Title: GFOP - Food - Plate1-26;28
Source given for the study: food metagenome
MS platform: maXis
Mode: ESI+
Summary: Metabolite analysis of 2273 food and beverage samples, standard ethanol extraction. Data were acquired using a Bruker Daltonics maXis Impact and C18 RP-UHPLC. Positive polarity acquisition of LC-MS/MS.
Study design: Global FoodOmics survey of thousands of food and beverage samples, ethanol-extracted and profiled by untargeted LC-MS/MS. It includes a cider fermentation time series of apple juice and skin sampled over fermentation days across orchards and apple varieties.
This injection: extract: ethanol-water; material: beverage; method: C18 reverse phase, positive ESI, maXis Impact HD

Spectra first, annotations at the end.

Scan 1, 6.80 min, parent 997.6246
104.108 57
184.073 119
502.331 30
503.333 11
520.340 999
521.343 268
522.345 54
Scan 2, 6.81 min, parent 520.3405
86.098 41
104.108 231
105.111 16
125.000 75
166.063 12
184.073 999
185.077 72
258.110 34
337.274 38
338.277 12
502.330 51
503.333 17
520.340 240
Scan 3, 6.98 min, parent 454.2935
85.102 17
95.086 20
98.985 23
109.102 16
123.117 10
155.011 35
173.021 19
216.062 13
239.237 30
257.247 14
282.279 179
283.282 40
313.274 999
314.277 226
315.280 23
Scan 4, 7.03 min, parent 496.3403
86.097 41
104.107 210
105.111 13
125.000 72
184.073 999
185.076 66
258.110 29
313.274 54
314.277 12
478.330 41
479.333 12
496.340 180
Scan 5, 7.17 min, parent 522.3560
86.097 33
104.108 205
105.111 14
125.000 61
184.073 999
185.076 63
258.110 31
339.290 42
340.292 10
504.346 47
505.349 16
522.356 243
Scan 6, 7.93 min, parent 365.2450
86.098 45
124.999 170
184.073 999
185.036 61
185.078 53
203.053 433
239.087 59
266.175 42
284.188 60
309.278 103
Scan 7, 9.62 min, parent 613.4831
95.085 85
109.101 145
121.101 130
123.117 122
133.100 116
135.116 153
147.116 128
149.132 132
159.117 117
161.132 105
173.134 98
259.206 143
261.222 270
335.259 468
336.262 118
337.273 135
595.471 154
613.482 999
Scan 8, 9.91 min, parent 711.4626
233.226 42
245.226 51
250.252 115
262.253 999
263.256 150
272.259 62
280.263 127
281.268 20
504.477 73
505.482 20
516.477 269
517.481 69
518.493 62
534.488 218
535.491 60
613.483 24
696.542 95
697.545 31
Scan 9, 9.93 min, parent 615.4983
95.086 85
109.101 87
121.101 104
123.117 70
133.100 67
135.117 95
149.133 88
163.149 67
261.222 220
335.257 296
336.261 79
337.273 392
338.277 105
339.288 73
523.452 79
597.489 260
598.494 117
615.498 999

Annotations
1 (997.6246): Unassigned.
2 (520.3405): [M+H]+ of LPC 18:2, C26H50NO7P (rule-based lipid annotation). Possibly an in-source product of 1.
3 (454.2935): LPE 16:0, C21H44NO7P, [M+H]+; lysophosphatidylethanolamine by its class-specific fragments.
4 (496.3403): lysophosphatidylcholine; LPC 16:0; C24H50NO7P; [M+H]+. Branching and the place of the chain on the backbone are not determined.
5 (522.3560): LPC 18:1, C26H52NO7P, [M+H]+; lysophosphatidylcholine by its class-specific fragments. The chain is known only by its carbons and double bonds.
6 (365.2450): No annotation.
7 (613.4831): Fragment formulas: 595.471 C39H63O4+, 335.259 C21H35O3+, 261.222 C18H29O+, 135.116 C10H15+. C39H65O5+; most likely C39H64O5 as [M+H]+. No structure assigned. Likely class: Glycerolipids.
8 (711.4626): Unknown.
9 (615.4983): Tentative composition C39H67O5+.
